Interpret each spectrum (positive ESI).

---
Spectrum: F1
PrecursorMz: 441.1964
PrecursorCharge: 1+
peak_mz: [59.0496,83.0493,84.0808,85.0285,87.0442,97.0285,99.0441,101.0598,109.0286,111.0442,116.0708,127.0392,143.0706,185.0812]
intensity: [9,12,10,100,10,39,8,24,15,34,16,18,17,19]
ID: Composition C18H33O12+; not identified further. tR 0.6 min.
Peaks:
59.0496 C3H7O+
83.0493 C5H7O+
85.0285 C4H5O2+
87.0442 C4H7O2+
97.0285 C5H5O2+
99.0441 C5H7O2+
101.0598 C5H9O2+
109.0286 C6H5O2+
111.0442 C6H7O2+
127.0392 C6H7O3+
143.0706 C7H11O3+
185.0812 C9H13O4+

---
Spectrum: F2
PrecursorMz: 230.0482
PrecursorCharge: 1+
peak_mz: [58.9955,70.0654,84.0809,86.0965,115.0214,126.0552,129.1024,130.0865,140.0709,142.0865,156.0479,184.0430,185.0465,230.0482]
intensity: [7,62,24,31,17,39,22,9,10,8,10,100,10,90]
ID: Composition C9H12NO4S+; not identified further. tR 0.6 min.
Peaks:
58.9955 C2H3S+ (loss of C7H9NO4)
70.0654 C4H8N+ (loss of C5H4O4S)
84.0809 C5H10N+ (loss of C4H2O4S)
115.0214 C5H7OS+ (loss of C4H5NO3)
126.0552 C6H8NO2+ (loss of C3H4O2S)
130.0865 C6H12NO2+ (loss of C3O2S)
140.0709 C7H10NO2+ (loss of C2H2O2S)
142.0865 C7H12NO2+ (loss of C2O2S)
156.0479 C7H10NOS+ (loss of C2H2O3)
184.0430 C8H10NO2S+ (loss of CH2O2)
230.0482 C9H12NO4S+ (precursor)

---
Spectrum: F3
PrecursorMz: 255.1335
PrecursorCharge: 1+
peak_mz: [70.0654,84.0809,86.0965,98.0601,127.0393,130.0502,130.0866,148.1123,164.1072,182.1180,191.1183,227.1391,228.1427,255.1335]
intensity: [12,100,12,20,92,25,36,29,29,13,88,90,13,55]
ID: Composition C12H19N2O4+; not identified further. tR 0.7 min.
Peaks:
70.0654 C4H8N+ (loss of C8H11NO4)
84.0809 C5H10N+ (loss of C7H9NO4)
86.0965 C5H12N+ (loss of C7H7NO4)
98.0601 C5H8NO+ (loss of C7H11NO3)
127.0393 C6H7O3+ (loss of C6H12N2O)
130.0502 C5H8NO3+ (loss of C7H11NO)
130.0866 C6H12NO2+ (loss of C6H7NO2)
148.1123 C10H14N+ (loss of C2H5NO4)
164.1072 C10H14NO+ (loss of C2H5NO3)
182.1180 C10H16NO2+ (loss of C2H3NO2)
191.1183 C11H15N2O+ (loss of CH2O2 + H2O)
227.1391 C11H19N2O3+ (loss of CO)
255.1335 C12H19N2O4+ (precursor)

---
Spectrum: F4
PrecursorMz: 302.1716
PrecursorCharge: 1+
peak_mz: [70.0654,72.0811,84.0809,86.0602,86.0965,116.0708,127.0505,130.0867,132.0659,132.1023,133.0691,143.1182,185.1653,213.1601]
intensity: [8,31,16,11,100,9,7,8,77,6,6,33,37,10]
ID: C13H24N3O5+; most likely C13H23N3O5 as [M+H]+. No structure assigned. Likely class: Carboxylic acids and derivatives. tR 0.7 min.
Candidates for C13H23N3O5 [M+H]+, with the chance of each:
CCC(C)C(NC(=O)CN)C(=O)N1CC(O)CC1C(=O)O (in silico) (0.15)
CC(C)CC(NC(=O)CN)C(=O)N1CC(O)CC1C(=O)O (0.13)
other (0.72)
Peaks:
70.0654 C4H8N+
72.0811 C4H10N+
84.0809 C5H10N+
86.0602 C4H8NO+
86.0965 C5H12N+
116.0708 C5H10NO2+ (loss of C8H14N2O3)
127.0505 C5H7N2O2+ (loss of C8H17NO3)
130.0867 C6H12NO2+ (loss of C7H12N2O3)
132.0659 C5H10NO3+ (loss of C8H14N2O2)
132.1023 C6H14NO2+ (loss of C7H10N2O3)
143.1182 C7H15N2O+ (loss of C6H9NO4)
185.1653 C10H21N2O+ (loss of C3H3NO4)
213.1601 C11H21N2O2+ (loss of C2H3NO3)

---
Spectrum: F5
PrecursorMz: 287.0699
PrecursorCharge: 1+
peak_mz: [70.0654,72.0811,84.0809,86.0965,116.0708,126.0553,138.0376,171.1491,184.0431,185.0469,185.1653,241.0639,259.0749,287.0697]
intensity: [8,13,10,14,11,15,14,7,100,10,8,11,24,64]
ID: Best ion formula, uncertain: C11H15N2O5S+. tR 0.7 min.
Peaks:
70.0654 C4H8N+
72.0811 C4H10N+
84.0809 C5H10N+
86.0965 C5H12N+
116.0708 C5H10NO2+ (loss of C6H5NO3S)
126.0553 C6H8NO2+ (loss of C5H7NO3S)
138.0376 C7H8NS+ (loss of C4H7NO5)
184.0431 C8H10NO2S+ (loss of C3H5NO3)
241.0639 C10H13N2O3S+ (loss of CH2O2)
259.0749 C10H15N2O4S+ (loss of CO)
287.0697 C11H15N2O5S+ (precursor)

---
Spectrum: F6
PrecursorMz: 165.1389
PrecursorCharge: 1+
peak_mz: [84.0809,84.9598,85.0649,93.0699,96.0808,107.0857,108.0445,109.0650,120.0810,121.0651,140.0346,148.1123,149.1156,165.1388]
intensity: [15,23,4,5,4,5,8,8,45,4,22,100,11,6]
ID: Composition C10H17N2+; not identified further. tR 0.7 min.
Candidates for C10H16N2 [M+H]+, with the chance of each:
2-(1-methylpyrrol-2-yl)piperidine, Cn1cccc1C1CCCCN1 (0.14)
other (0.86)
Peaks:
84.0809 C5H10N+ (loss of C5H7N)
93.0699 C7H9+ (loss of C3H8N2)
107.0857 C8H11+ (loss of C2H6N2)
120.0810 C8H10N+ (loss of C2H7N)
148.1123 C10H14N+ (loss of NH3)
165.1388 C10H17N2+ (precursor)

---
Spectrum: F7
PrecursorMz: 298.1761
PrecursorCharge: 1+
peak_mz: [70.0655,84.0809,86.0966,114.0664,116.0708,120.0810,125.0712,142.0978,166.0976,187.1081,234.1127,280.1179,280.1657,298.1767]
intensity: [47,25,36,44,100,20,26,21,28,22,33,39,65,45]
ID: Best ion formula, uncertain: C14H24N3O4+. tR 0.8 min.
Peaks:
70.0655 C4H8N+
84.0809 C5H10N+
86.0966 C5H12N+
114.0664 C4H8N3O+ (loss of C10H16O3)
116.0708 C5H10NO2+ (loss of C9H14N2O2)
120.0810 C8H10N+ (loss of C6H14N2O4)
125.0712 C6H9N2O+ (loss of C8H15NO3)
142.0978 C6H12N3O+ (loss of C8H12O3)
166.0976 C8H12N3O+ (loss of C6H12O3)
187.1081 C8H15N2O3+ (loss of C6H9NO)
234.1127 C13H16NO3+ (loss of CH8N2O)
280.1657 C14H22N3O3+ (loss of H2O)
298.1767 C14H24N3O4+ (precursor)

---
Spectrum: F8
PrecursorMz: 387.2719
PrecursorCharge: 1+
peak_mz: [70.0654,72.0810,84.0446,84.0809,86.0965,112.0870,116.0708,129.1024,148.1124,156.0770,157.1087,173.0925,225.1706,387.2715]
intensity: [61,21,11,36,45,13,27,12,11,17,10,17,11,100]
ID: C17H35N6O4+; most likely C17H34N6O4 as [M+H]+. No structure assigned. Likely class: Polypeptides. tR 0.8 min.
Peaks:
70.0654 C4H8N+
72.0810 C4H10N+
84.0446 C4H6NO+
84.0809 C5H10N+
86.0965 C5H12N+
112.0870 C5H10N3+
116.0708 C5H10NO2+
129.1024 C6H13N2O+
148.1124 C10H14N+
156.0770 C6H10N3O2+
157.1087 C6H13N4O+
173.0925 C7H13N2O3+
225.1706 C11H21N4O+ (loss of C6H14N2O3)
387.2715 C17H35N6O4+ (precursor)

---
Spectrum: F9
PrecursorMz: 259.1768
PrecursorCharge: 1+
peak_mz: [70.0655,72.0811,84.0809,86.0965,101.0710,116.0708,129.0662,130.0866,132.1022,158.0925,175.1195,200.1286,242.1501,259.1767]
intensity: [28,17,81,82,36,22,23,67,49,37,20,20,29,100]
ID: C11H23N4O3+; most likely C11H22N4O3 as [M+H]+. No structure assigned. tR 0.8 min.
Candidates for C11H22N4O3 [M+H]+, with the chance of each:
Arg-C5:0, CCCCC(=O)NC(CCCNC(=N)N)C(=O)O (in silico) (0.07)
CC(C)CC(=O)NC(CCCNC(=N)N)C(=O)O (in silico) (0.03)
other (0.90)
Peaks:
70.0655 C4H8N+ (loss of C7H15N3O3)
72.0811 C4H10N+ (loss of C7H13N3O3)
84.0809 C5H10N+ (loss of C6H13N3O3)
86.0965 C5H12N+ (loss of C6H11N3O3)
101.0710 C4H9N2O+ (loss of C7H14N2O2)
116.0708 C5H10NO2+ (loss of C6H13N3O)
129.0662 C5H9N2O2+ (loss of C6H14N2O)
130.0866 C6H12NO2+ (loss of C5H11N3O)
132.1022 C6H14NO2+ (loss of C5H9N3O)
158.0925 C6H12N3O2+ (loss of C5H11NO)
175.1195 C6H15N4O2+ (loss of C5H8O)
200.1286 C10H18NO3+ (loss of CH5N3)
242.1501 C11H20N3O3+ (loss of NH3)
259.1767 C11H23N4O3+ (precursor)

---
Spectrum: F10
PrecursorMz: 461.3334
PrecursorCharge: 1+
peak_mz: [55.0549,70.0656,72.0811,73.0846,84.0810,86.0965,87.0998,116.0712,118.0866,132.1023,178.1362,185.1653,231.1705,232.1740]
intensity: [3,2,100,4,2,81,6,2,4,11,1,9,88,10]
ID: Composition C22H45N4O6+; not identified further. Likely class: Carboxylic acids and derivatives. tR 0.8 min.
Peaks:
72.0811 C4H10N+
86.0965 C5H12N+
118.0866 C5H12NO2+
132.1023 C6H14NO2+
185.1653 C10H21N2O+
231.1705 C11H23N2O3+

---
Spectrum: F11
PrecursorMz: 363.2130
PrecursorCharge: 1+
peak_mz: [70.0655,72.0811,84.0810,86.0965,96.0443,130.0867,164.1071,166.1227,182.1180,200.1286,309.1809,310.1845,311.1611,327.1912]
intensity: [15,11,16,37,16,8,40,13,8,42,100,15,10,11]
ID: C16H31N2O7+; most likely C16H30N2O7 as [M+H]+. No structure assigned. tR 0.8 min.
Peaks:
70.0655 C4H8N+
72.0811 C4H10N+
84.0810 C5H10N+
86.0965 C5H12N+
96.0443 C5H6NO+
130.0867 C6H12NO2+
164.1071 C10H14NO+ (loss of C6H17NO6)
166.1227 C10H16NO+ (loss of C6H15NO6)
182.1180 C10H16NO2+ (loss of C6H15NO5)
200.1286 C10H18NO3+ (loss of C6H13NO4)
309.1809 C16H25N2O4+ (loss of 3 H2O)
311.1611 C15H23N2O5+ (loss of CH8O2)
327.1912 C16H27N2O5+ (loss of 2 H2O)

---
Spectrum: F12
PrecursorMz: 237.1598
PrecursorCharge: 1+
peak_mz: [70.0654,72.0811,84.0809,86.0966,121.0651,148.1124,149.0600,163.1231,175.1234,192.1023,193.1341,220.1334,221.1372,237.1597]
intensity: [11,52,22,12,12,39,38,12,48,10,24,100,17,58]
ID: C13H21N2O2+; most likely C13H20N2O2 as [M+H]+. No structure assigned. tR 0.9 min.
Candidates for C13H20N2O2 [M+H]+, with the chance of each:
N-(4-aminobutyl)-3-(4-hydroxyphenyl)propanimidic acid, NCCCCNC(=O)CCc1ccc(O)cc1 (0.07)
N-(4-aminobutyl)-3-(2-hydroxyphenyl)propanamide, NCCCCNC(=O)CCc1ccccc1O (0.06)
NCCCCNC(=O)CCc1cccc(O)c1 (in silico) (0.03)
other (0.84)
Peaks:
70.0654 C4H8N+ (loss of C9H13NO2)
72.0811 C4H10N+ (loss of C9H11NO2)
84.0809 C5H10N+ (loss of C8H11NO2)
86.0966 C5H12N+ (loss of C8H9NO2)
121.0651 C8H9O+ (loss of C5H12N2O)
148.1124 C10H14N+ (loss of C3H7NO2)
149.0600 C9H9O2+ (loss of C4H12N2)
163.1231 C10H15N2+ (loss of C3H6O2)
175.1234 C11H15N2+ (loss of C2H6O2)
192.1023 C11H14NO2+ (loss of C2H7N)
193.1341 C11H17N2O+ (loss of C2H4O)
220.1334 C13H18NO2+ (loss of NH3)
237.1597 C13H21N2O2+ (precursor)
